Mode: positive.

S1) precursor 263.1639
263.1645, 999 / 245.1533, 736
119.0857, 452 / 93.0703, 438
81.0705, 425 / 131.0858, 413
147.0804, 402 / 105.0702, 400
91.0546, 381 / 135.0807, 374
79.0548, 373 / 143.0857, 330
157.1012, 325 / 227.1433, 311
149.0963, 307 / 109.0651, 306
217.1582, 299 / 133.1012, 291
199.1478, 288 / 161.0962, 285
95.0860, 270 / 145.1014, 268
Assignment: Ion formula C16H23O3+; adduct and structure open. tR 6.2 min.
Peak assignments: 79.0548 C6H7+ loss of C10H16O3; 81.0705 C6H9+ loss of C10H14O3; 91.0546 C7H7+ loss of C9H16O3; 93.0703 C7H9+ loss of C9H14O3; 95.0860 C7H11+ loss of C9H12O3; 105.0702 C8H9+ loss of C8H14O3; 109.0651 C7H9O+ loss of C9H14O2; 119.0857 C9H11+ loss of C7H12O3; 131.0858 C10H11+ loss of C6H12O3; 133.1012 C10H13+ loss of C6H10O3; 135.0807 C9H11O+ loss of C7H12O2; 143.0857 C11H11+ loss of C5H12O3; 145.1014 C11H13+ loss of C5H10O3; 147.0804 C10H11O+ loss of C6H12O2; 149.0963 C10H13O+ loss of C6H10O2; 157.1012 C12H13+ loss of C4H10O3; 161.0962 C11H13O+ loss of C5H10O2; 199.1478 C15H19+ loss of CH2O2 + H2O; 217.1582 C15H21O+ loss of CH2O2; 227.1433 C16H19O+ loss of 2 H2O; 245.1533 C16H21O2+ loss of H2O; 263.1645 C16H23O3+ precursor

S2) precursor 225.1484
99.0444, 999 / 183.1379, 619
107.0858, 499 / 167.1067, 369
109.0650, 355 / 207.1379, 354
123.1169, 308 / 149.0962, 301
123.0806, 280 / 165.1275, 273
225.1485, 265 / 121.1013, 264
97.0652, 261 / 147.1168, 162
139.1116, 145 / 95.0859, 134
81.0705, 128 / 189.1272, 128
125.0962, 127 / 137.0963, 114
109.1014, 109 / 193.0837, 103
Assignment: Ion formula C13H21O3+; adduct and structure open. tR 5.2 min.
Peak assignments: 81.0705 C6H9+ loss of C7H12O3; 95.0859 C7H11+ loss of C6H10O3; 97.0652 C6H9O+ loss of C7H12O2; 99.0444 C5H7O2+ loss of C8H14O; 107.0858 C8H11+ loss of C5H10O3; 109.0650 C7H9O+ loss of C6H12O2; 109.1014 C8H13+ loss of C5H8O3; 123.0806 C8H11O+ loss of C5H10O2; 123.1169 C9H15+ loss of C4H6O3; 125.0962 C8H13O+ loss of C5H8O2; 137.0963 C9H13O+ loss of C4H8O2; 139.1116 C9H15O+ loss of C4H6O2; 147.1168 C11H15+ loss of C2H6O3; 149.0962 C10H13O+ loss of C3H8O2; 165.1275 C11H17O+ loss of C2H4O2; 167.1067 C10H15O2+ loss of C3H6O; 183.1379 C11H19O2+ loss of C2H2O; 189.1272 C13H17O+ loss of 2 H2O; 207.1379 C13H19O2+ loss of H2O; 225.1485 C13H21O3+ precursor

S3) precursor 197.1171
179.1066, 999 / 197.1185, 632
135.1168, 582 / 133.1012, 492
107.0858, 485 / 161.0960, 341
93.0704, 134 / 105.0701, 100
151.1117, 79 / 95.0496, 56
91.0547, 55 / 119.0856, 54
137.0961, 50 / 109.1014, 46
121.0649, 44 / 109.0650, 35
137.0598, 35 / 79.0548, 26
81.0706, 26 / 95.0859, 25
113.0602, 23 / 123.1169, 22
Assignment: Loliolide, C11H16O3, [M+H]+, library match (level 2). SMILES CC1(C)CC(O)CC2(C)OC(=O)C=C12. tR 4.6 min.
Peak assignments: 79.0548 C6H7+ loss of C5H10O3; 81.0706 C6H9+ loss of C5H8O3; 91.0547 C7H7+ loss of C4H10O3; 93.0704 C7H9+ loss of C4H8O3; 95.0496 C6H7O+ loss of C5H10O2; 95.0859 C7H11+ loss of C4H6O3; 105.0701 C8H9+ loss of C3H8O3; 107.0858 C8H11+ loss of C3H6O3; 109.0650 C7H9O+ loss of C4H8O2; 109.1014 C8H13+ loss of C3H4O3; 113.0602 C6H9O2+ loss of C5H8O; 119.0856 C9H11+ loss of C2H6O3; 121.0649 C8H9O+ loss of C3H8O2; 123.1169 C9H15+ loss of C2H2O3; 133.1012 C10H13+ loss of CH2O2 + H2O; 135.1168 C10H15+ loss of CH2O3; 137.0598 C8H9O2+ loss of C3H8O; 137.0961 C9H13O+ loss of C2H4O2; 151.1117 C10H15O+ loss of CH2O2; 161.0960 C11H13O+ loss of 2 H2O; 179.1066 C11H15O2+ loss of H2O; 197.1185 C11H17O3+ precursor

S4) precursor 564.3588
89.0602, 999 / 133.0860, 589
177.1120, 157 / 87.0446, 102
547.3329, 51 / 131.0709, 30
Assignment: Neutral formula C24H50O13 ([M+NH4]+); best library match dodecaethylene glycol, SMILES OCCOCCOCCOCCOCCOCCOCCOCCOCCOCCOCCOCCO. tR 4.5 min.
Peak assignments: 87.0446 C4H7O2+; 89.0602 C4H9O2+ from *CCOCCO; 131.0709 C6H11O3+; 133.0860 C6H13O3+ from *CCOCCOCCO; 177.1120 C8H17O4+ from *CCOCCOCCOCCO; 547.3329 C24H51O13+ loss of NH3

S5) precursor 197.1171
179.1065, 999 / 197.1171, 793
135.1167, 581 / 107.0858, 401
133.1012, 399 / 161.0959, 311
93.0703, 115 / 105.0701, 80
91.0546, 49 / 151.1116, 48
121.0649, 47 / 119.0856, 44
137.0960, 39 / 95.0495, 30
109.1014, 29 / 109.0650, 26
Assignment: Neutral formula C11H16O3 ([M+H]+); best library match Loliolide, SMILES O1C(=O)C=C2C(C)(C)CC(O)CC12C. tR 5.0 min.
Peak assignments: 91.0546 C7H7+ loss of C4H10O3; 93.0703 C7H9+ loss of C4H8O3; 95.0495 C6H7O+ loss of C5H10O2; 105.0701 C8H9+ loss of C3H8O3; 107.0858 C8H11+ loss of C3H6O3; 109.0650 C7H9O+ loss of C4H8O2; 109.1014 C8H13+ loss of C3H4O3; 119.0856 C9H11+ loss of C2H6O3; 121.0649 C8H9O+ loss of C3H8O2; 133.1012 C10H13+ loss of CH2O2 + H2O; 135.1167 C10H15+ loss of CH2O3; 137.0960 C9H13O+ loss of C2H4O2; 151.1116 C10H15O+ loss of CH2O2; 161.0959 C11H13O+ loss of 2 H2O; 179.1065 C11H15O2+ loss of H2O; 197.1171 C11H17O3+ precursor

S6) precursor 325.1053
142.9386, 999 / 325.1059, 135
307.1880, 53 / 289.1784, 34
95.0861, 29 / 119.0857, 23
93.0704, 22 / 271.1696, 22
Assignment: Not annotated. tR 7.0 min.

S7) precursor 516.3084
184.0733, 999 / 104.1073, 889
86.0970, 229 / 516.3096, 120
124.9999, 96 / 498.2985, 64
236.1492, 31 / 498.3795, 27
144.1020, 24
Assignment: lysophosphatidylcholine; LPC 18:4; C26H46NO7P; [M+H]+. tR 9.4 min.
Peak assignments: 86.0970 C5H12N+; 104.1073 C5H14NO+; 124.9999 C2H6O4P+; 184.0733 C5H15NO4P+; 498.2985 C26H45NO6P+ loss of H2O; 516.3096 C26H47NO7P+ precursor

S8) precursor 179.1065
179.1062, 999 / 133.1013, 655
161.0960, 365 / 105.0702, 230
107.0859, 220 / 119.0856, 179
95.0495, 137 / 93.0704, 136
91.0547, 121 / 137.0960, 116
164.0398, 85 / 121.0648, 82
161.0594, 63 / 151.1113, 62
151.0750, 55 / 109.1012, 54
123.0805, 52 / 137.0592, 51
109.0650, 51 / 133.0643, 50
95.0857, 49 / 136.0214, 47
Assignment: Ion formula C11H15O2+; adduct and structure open. tR 4.6 min.
Peak assignments: 91.0547 C7H7+ loss of C4H8O2; 93.0704 C7H9+ loss of C4H6O2; 95.0495 C6H7O+ loss of C5H8O; 95.0857 C7H11+ loss of C4H4O2; 105.0702 C8H9+ loss of C3H6O2; 107.0859 C8H11+ loss of C3H4O2; 109.0650 C7H9O+ loss of C4H6O; 109.1012 C8H13+ loss of C3H2O2; 119.0856 C9H11+ loss of C2H4O2; 121.0648 C8H9O+ loss of C3H6O; 123.0805 C8H11O+ loss of C3H4O; 133.0643 C9H9O+ loss of C2H6O; 133.1013 C10H13+ loss of CH2O2; 137.0592 C8H9O2+ loss of C3H6; 137.0960 C9H13O+ loss of C2H2O; 151.0750 C9H11O2+ loss of C2H4; 151.1113 C10H15O+ loss of CO; 161.0960 C11H13O+ loss of H2O; 179.1062 C11H15O2+ precursor

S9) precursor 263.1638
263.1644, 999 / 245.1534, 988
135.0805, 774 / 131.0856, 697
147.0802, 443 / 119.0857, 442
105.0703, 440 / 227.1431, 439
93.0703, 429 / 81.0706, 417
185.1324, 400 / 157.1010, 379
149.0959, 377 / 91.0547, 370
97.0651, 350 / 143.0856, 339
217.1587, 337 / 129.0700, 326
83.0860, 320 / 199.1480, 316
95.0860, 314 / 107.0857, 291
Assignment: Ion formula C16H23O3+; adduct and structure open. tR 5.9 min.
Peak assignments: 81.0706 C6H9+ loss of C10H14O3; 83.0860 C6H11+ loss of C10H12O3; 91.0547 C7H7+ loss of C9H16O3; 93.0703 C7H9+ loss of C9H14O3; 95.0860 C7H11+ loss of C9H12O3; 97.0651 C6H9O+ loss of C10H14O2; 105.0703 C8H9+ loss of C8H14O3; 107.0857 C8H11+ loss of C8H12O3; 119.0857 C9H11+ loss of C7H12O3; 129.0700 C10H9+ loss of C6H14O3; 131.0856 C10H11+ loss of C6H12O3; 135.0805 C9H11O+ loss of C7H12O2; 143.0856 C11H11+ loss of C5H12O3; 147.0802 C10H11O+ loss of C6H12O2; 149.0959 C10H13O+ loss of C6H10O2; 157.1010 C12H13+ loss of C4H10O3; 185.1324 C14H17+ loss of C2H6O3; 199.1480 C15H19+ loss of CH2O2 + H2O; 217.1587 C15H21O+ loss of CH2O2; 227.1431 C16H19O+ loss of 2 H2O; 245.1534 C16H21O2+ loss of H2O; 263.1644 C16H23O3+ precursor

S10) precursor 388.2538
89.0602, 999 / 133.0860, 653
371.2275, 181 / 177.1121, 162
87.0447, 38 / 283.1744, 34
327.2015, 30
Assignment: Best structure, with high confidence: Octaethylene glycol, OCCOCCOCCOCCOCCOCCOCCOCCO (C16H34O9, [M+NH4]+). tR 3.7 min.
Peak assignments: 89.0602 C4H9O2+ from *CCOCCO; 133.0860 C6H13O3+ from *CCOCCOCCO; 177.1121 C8H17O4+ from *CCOCCOCCOCCO; 371.2275 C16H35O9+ loss of NH3
Possible structures for C16H34O9 [M+NH4]+ (probability): Octaethylene glycol, OCCOCCOCCOCCOCCOCCOCCOCCO, p=0.91; not listed, p=0.09

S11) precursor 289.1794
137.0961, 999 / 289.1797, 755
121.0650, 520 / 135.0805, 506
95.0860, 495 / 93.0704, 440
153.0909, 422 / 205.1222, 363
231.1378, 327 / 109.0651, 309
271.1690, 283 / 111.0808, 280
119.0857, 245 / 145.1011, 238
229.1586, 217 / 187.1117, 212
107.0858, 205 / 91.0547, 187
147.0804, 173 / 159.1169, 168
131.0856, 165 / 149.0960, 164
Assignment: Ion formula C18H25O3+; adduct and structure open. tR 7.8 min.
Peak assignments: 91.0547 C7H7+ loss of C11H18O3; 93.0704 C7H9+ loss of C11H16O3; 95.0860 C7H11+ loss of C11H14O3; 107.0858 C8H11+ loss of C10H14O3; 109.0651 C7H9O+ loss of C11H16O2; 111.0808 C7H11O+ loss of C11H14O2; 119.0857 C9H11+ loss of C9H14O3; 121.0650 C8H9O+ loss of C10H16O2; 131.0856 C10H11+ loss of C8H14O3; 135.0805 C9H11O+ loss of C9H14O2; 137.0961 C9H13O+ loss of C9H12O2; 145.1011 C11H13+ loss of C7H12O3; 147.0804 C10H11O+ loss of C8H14O2; 149.0960 C10H13O+ loss of C8H12O2; 153.0909 C9H13O2+ loss of C9H12O; 159.1169 C12H15+ loss of C6H10O3; 187.1117 C13H15O+ loss of C5H10O2; 205.1222 C13H17O2+ loss of C5H8O; 229.1586 C16H21O+ loss of C2H4O2; 231.1378 C15H19O2+ loss of C3H6O; 271.1690 C18H23O2+ loss of H2O; 289.1797 C18H25O3+ precursor

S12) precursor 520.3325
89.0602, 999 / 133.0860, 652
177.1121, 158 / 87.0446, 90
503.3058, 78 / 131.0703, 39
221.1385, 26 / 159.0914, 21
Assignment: [M+NH4]+ of undecaethylene glycol (C22H46O12); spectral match. O(CCOCCOCCOCCO)CCOCCOCCOCCOCCOCCOCCO. tR 4.3 min.
Peak assignments: 87.0446 C4H7O2+; 89.0602 C4H9O2+ from *CCOCCO; 131.0703 C6H11O3+; 133.0860 C6H13O3+ from *CCOCCOCCO; 177.1121 C8H17O4+ from *CCOCCOCCOCCO; 221.1385 C10H21O5+ from *CCOCCOCCOCCOCCO; 503.3058 C22H47O12+ loss of NH3

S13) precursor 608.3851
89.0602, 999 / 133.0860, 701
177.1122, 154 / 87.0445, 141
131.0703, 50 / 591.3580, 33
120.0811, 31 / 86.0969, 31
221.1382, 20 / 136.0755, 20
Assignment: Tentative: HO-PEG13-OH (C26H54O14, [M+NH4]+), OCCOCCOCCOCCOCCOCCOCCOCCOCCOCCOCCOCCOCCO, or a close isomer. tR 4.6 min.
Peak assignments: 87.0445 C4H7O2+; 89.0602 C4H9O2+; 133.0860 C6H13O3+; 177.1122 C8H17O4+; 221.1382 C10H21O5+

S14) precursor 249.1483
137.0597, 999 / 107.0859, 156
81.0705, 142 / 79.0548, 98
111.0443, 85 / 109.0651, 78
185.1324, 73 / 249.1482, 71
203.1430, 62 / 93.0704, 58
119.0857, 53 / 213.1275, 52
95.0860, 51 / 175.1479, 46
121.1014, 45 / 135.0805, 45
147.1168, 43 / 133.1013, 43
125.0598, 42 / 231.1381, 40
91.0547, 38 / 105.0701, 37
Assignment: C15H21O3+; most likely C15H20O3 as [M+H]+. No structure assigned. tR 7.2 min.
Peak assignments: 79.0548 C6H7+ loss of C9H14O3; 81.0705 C6H9+ loss of C9H12O3; 93.0704 C7H9+ loss of C8H12O3; 95.0860 C7H11+ loss of C8H10O3; 107.0859 C8H11+ loss of C7H10O3; 109.0651 C7H9O+ loss of C8H12O2; 111.0443 C6H7O2+ loss of C9H14O; 119.0857 C9H11+ loss of C6H10O3; 125.0598 C7H9O2+ loss of C8H12O; 133.1013 C10H13+ loss of C5H8O3; 135.0805 C9H11O+ loss of C6H10O2; 137.0597 C8H9O2+ loss of C7H12O; 147.1168 C11H15+ loss of C4H6O3; 175.1479 C13H19+ loss of C2H2O3; 185.1324 C14H17+ loss of CH2O2 + H2O; 203.1430 C14H19O+ loss of CH2O2; 213.1275 C15H17O+ loss of 2 H2O; 231.1381 C15H19O2+ loss of H2O; 249.1482 C15H21O3+ precursor

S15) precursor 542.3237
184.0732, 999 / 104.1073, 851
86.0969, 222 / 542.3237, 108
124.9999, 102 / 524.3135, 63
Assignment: [M+H]+ of LPC 20:5, C28H48NO7P (rule-based lipid annotation). The chain is known only by its carbons and double bonds. tR 9.7 min.
Peak assignments: 86.0969 C5H12N+; 104.1073 C5H14NO+; 124.9999 C2H6O4P+; 184.0732 C5H15NO4P+; 524.3135 C28H47NO6P+ loss of H2O; 542.3237 C28H49NO7P+ precursor

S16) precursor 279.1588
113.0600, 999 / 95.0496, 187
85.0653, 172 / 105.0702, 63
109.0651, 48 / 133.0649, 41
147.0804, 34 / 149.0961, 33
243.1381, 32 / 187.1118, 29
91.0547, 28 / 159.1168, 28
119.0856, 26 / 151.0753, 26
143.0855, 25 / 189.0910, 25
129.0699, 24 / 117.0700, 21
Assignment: Ion formula C16H23O4+; adduct and structure open. tR 7.6 min.
Peak assignments: 85.0653 C5H9O+ loss of C11H14O3; 95.0496 C6H7O+ loss of C10H16O3; 105.0702 C8H9+ loss of C8H14O4; 109.0651 C7H9O+ loss of C9H14O3; 113.0600 C6H9O2+ loss of C10H14O2; 133.0649 C9H9O+ loss of C7H14O3

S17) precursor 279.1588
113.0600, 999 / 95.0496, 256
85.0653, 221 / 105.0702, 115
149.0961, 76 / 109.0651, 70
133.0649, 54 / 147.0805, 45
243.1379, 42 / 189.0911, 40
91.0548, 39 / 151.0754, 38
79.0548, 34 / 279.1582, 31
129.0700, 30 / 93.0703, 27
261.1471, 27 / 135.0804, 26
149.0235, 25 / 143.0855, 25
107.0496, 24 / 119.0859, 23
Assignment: Ion formula C16H23O4+; adduct and structure open. tR 7.1 min.
Peak assignments: 85.0653 C5H9O+ loss of C11H14O3; 95.0496 C6H7O+ loss of C10H16O3; 105.0702 C8H9+ loss of C8H14O4; 109.0651 C7H9O+ loss of C9H14O3; 113.0600 C6H9O2+ loss of C10H14O2; 133.0649 C9H9O+ loss of C7H14O3; 147.0805 C10H11O+ loss of C6H12O3; 149.0961 C10H13O+ loss of C6H10O3; 243.1379 C16H19O2+ loss of 2 H2O; 279.1582 C16H23O4+ precursor

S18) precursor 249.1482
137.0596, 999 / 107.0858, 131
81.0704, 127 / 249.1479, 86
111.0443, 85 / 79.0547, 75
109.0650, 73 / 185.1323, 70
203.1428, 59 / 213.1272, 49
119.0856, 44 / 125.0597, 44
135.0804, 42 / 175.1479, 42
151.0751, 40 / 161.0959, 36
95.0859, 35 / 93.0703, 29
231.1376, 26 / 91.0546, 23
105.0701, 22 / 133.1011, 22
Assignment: Ion formula C15H21O3+; adduct and structure open. tR 8.8 min.
Peak assignments: 79.0547 C6H7+ loss of C9H14O3; 81.0704 C6H9+ loss of C9H12O3; 107.0858 C8H11+ loss of C7H10O3; 109.0650 C7H9O+ loss of C8H12O2; 111.0443 C6H7O2+ loss of C9H14O; 119.0856 C9H11+ loss of C6H10O3; 125.0597 C7H9O2+ loss of C8H12O; 135.0804 C9H11O+ loss of C6H10O2; 137.0596 C8H9O2+ loss of C7H12O; 151.0751 C9H11O2+ loss of C6H10O; 175.1479 C13H19+ loss of C2H2O3; 185.1323 C14H17+ loss of CH2O2 + H2O; 203.1428 C14H19O+ loss of CH2O2; 213.1272 C15H17O+ loss of 2 H2O; 249.1479 C15H21O3+ precursor

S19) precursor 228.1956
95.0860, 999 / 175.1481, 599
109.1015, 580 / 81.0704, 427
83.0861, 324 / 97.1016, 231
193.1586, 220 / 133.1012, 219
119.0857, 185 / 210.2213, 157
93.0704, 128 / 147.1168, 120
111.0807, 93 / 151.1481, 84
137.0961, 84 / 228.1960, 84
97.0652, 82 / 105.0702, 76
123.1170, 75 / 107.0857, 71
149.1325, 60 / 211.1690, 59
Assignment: Ion formula C13H26NO2+; adduct and structure open. tR 8.0 min.
Peak assignments: 81.0704 C6H9+ loss of C7H17NO2; 83.0861 C6H11+ loss of C7H15NO2; 93.0704 C7H9+ loss of C6H17NO2; 95.0860 C7H11+ loss of C6H15NO2; 97.0652 C6H9O+ loss of C7H17NO; 97.1016 C7H13+ loss of C6H13NO2; 105.0702 C8H9+ loss of C5H17NO2; 107.0857 C8H11+ loss of C5H15NO2; 109.1015 C8H13+ loss of C5H13NO2; 111.0807 C7H11O+ loss of C6H15NO; 119.0857 C9H11+ loss of C4H15NO2; 123.1170 C9H15+ loss of C4H11NO2; 133.1012 C10H13+ loss of C3H13NO2; 147.1168 C11H15+ loss of C2H11NO2; 149.1325 C11H17+ loss of C2H9NO2; 151.1481 C11H19+ loss of C2H7NO2; 175.1481 C13H19+ loss of 2 H2O + NH3; 193.1586 C13H21O+ loss of H2O + NH3; 211.1690 C13H23O2+ loss of NH3; 228.1960 C13H26NO2+ precursor

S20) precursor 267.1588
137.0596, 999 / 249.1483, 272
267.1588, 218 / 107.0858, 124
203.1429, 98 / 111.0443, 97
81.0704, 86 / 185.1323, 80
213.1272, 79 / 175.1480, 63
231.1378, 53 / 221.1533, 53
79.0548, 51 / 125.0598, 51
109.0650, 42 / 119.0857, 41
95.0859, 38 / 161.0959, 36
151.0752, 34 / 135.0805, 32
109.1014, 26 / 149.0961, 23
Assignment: Ion formula C15H23O4+; adduct and structure open. tR 8.8 min.
Peak assignments: 79.0548 C6H7+ loss of C9H16O4; 81.0704 C6H9+ loss of C9H14O4; 107.0858 C8H11+ loss of C7H12O4; 109.0650 C7H9O+ loss of C8H14O3; 111.0443 C6H7O2+ loss of C9H16O2; 119.0857 C9H11+ loss of C6H12O4; 125.0598 C7H9O2+ loss of C8H14O2; 137.0596 C8H9O2+ loss of C7H14O2; 175.1480 C13H19+ loss of C2H4O4; 185.1323 C14H17+ loss of CH6O4; 203.1429 C14H19O+ loss of CH2O2 + H2O; 213.1272 C15H17O+ loss of 3 H2O; 221.1533 C14H21O2+ loss of CH2O2; 231.1378 C15H19O2+ loss of 2 H2O; 249.1483 C15H21O3+ loss of H2O; 267.1588 C15H23O4+ precursor

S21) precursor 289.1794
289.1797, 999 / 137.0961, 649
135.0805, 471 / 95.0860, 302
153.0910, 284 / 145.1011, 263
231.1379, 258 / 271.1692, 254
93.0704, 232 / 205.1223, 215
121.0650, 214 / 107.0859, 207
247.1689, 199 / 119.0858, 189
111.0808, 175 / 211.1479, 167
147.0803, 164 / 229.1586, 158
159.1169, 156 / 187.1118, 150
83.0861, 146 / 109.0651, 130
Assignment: Ion formula C18H25O3+; adduct and structure open. tR 7.4 min.
Peak assignments: 83.0861 C6H11+; 93.0704 C7H9+ loss of C11H16O3; 95.0860 C7H11+ loss of C11H14O3; 107.0859 C8H11+ loss of C10H14O3; 109.0651 C7H9O+ loss of C11H16O2; 111.0808 C7H11O+ loss of C11H14O2; 119.0858 C9H11+ loss of C9H14O3; 121.0650 C8H9O+ loss of C10H16O2; 135.0805 C9H11O+ loss of C9H14O2; 137.0961 C9H13O+ loss of C9H12O2; 145.1011 C11H13+ loss of C7H12O3; 147.0803 C10H11O+ loss of C8H14O2; 153.0910 C9H13O2+ loss of C9H12O; 159.1169 C12H15+ loss of C6H10O3; 187.1118 C13H15O+ loss of C5H10O2; 205.1223 C13H17O2+ loss of C5H8O; 211.1479 C16H19+ loss of C2H6O3; 229.1586 C16H21O+ loss of C2H4O2; 231.1379 C15H19O2+ loss of C3H6O; 247.1689 C16H23O2+ loss of C2H2O; 271.1692 C18H23O2+ loss of H2O; 289.1797 C18H25O3+ precursor

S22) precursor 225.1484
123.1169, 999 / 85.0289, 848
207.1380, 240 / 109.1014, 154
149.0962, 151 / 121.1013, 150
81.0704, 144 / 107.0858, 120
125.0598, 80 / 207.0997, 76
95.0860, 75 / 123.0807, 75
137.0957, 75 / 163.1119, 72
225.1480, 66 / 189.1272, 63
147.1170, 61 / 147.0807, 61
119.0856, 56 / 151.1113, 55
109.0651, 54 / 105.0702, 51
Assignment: C13H21O3+; most likely C13H20O3 as [M+H]+. No structure assigned. tR 4.3 min.
Peak assignments: 81.0704 C6H9+ loss of C7H12O3; 85.0289 C4H5O2+ loss of C9H16O; 95.0860 C7H11+ loss of C6H10O3; 105.0702 C8H9+ loss of C5H12O3; 107.0858 C8H11+ loss of C5H10O3; 109.0651 C7H9O+ loss of C6H12O2; 109.1014 C8H13+ loss of C5H8O3; 119.0856 C9H11+ loss of C4H10O3; 123.0807 C8H11O+ loss of C5H10O2; 123.1169 C9H15+ loss of C4H6O3; 125.0598 C7H9O2+ loss of C6H12O; 137.0957 C9H13O+ loss of C4H8O2; 147.0807 C10H11O+ loss of C3H10O2; 147.1170 C11H15+ loss of C2H6O3; 149.0962 C10H13O+ loss of C3H8O2; 151.1113 C10H15O+ loss of C3H6O2; 163.1119 C11H15O+ loss of C2H6O2; 189.1272 C13H17O+ loss of 2 H2O; 207.1380 C13H19O2+ loss of H2O; 225.1480 C13H21O3+ precursor

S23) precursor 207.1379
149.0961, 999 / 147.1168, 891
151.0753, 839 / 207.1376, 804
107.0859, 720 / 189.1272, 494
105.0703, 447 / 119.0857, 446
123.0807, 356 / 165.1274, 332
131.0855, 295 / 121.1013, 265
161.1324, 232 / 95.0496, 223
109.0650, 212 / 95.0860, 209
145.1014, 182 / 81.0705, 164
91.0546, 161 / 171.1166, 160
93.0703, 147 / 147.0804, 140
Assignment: Ion formula C13H19O2+; adduct and structure open. tR 5.2 min.
Peak assignments: 81.0705 C6H9+ loss of C7H10O2; 91.0546 C7H7+ loss of C6H12O2; 93.0703 C7H9+ loss of C6H10O2; 95.0496 C6H7O+ loss of C7H12O; 95.0860 C7H11+ loss of C6H8O2; 105.0703 C8H9+ loss of C5H10O2; 107.0859 C8H11+ loss of C5H8O2; 109.0650 C7H9O+ loss of C6H10O; 119.0857 C9H11+ loss of C4H8O2; 123.0807 C8H11O+ loss of C5H8O; 131.0855 C10H11+ loss of C3H8O2; 145.1014 C11H13+ loss of C2H6O2; 147.0804 C10H11O+ loss of C3H8O; 147.1168 C11H15+ loss of C2H4O2; 149.0961 C10H13O+ loss of C3H6O; 151.0753 C9H11O2+ loss of C4H8; 161.1324 C12H17+ loss of CH2O2; 165.1274 C11H17O+ loss of C2H2O; 171.1166 C13H15+ loss of 2 H2O; 189.1272 C13H17O+ loss of H2O; 207.1376 C13H19O2+ precursor

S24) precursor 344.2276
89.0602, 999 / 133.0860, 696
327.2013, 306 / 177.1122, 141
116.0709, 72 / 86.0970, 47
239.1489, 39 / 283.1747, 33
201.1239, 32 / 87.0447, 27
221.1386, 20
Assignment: Best structure, with high confidence: heptaethylene glycol, OCCOCCOCCOCCOCCOCCOCCO (C14H30O8, [M+NH4]+). tR 3.4 min.
Peak assignments: 89.0602 C4H9O2+ from *CCOCCO; 133.0860 C6H13O3+ from *CCOCCOCCO; 177.1122 C8H17O4+ from *CCOCCOCCOCCO; 327.2013 C14H31O8+ loss of NH3
Possible structures for C14H30O8 [M+NH4]+ (probability): heptaethylene glycol, OCCOCCOCCOCCOCCOCCOCCO, p=0.96; not listed, p=0.04

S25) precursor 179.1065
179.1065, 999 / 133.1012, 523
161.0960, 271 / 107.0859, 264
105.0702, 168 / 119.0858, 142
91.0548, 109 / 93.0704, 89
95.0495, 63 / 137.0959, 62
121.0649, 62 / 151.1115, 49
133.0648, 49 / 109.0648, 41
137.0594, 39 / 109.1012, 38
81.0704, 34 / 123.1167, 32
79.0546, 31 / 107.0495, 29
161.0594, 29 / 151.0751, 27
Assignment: Ion formula C11H15O2+; adduct and structure open. tR 5.0 min.
Peak assignments: 79.0546 C6H7+ loss of C5H8O2; 81.0704 C6H9+ loss of C5H6O2; 91.0548 C7H7+ loss of C4H8O2; 93.0704 C7H9+ loss of C4H6O2; 95.0495 C6H7O+ loss of C5H8O; 105.0702 C8H9+ loss of C3H6O2; 107.0495 C7H7O+ loss of C4H8O; 107.0859 C8H11+ loss of C3H4O2; 109.0648 C7H9O+ loss of C4H6O; 109.1012 C8H13+ loss of C3H2O2; 119.0858 C9H11+ loss of C2H4O2; 121.0649 C8H9O+ loss of C3H6O; 123.1167 C9H15+ loss of C2O2; 133.0648 C9H9O+ loss of C2H6O; 133.1012 C10H13+ loss of CH2O2; 137.0594 C8H9O2+ loss of C3H6; 137.0959 C9H13O+ loss of C2H2O; 151.0751 C9H11O2+ loss of C2H4; 151.1115 C10H15O+ loss of CO; 161.0960 C11H13O+ loss of H2O; 179.1065 C11H15O2+ precursor

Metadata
Source given for the study: environmental samples
MS platform: Q Exactive
Preparation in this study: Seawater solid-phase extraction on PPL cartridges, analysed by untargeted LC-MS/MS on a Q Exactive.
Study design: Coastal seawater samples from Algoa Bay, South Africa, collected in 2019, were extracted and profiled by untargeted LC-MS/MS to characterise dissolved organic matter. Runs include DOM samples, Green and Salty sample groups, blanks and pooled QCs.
Extract: PPL solid-phase extraction
Material: coastal sea water DOM
Data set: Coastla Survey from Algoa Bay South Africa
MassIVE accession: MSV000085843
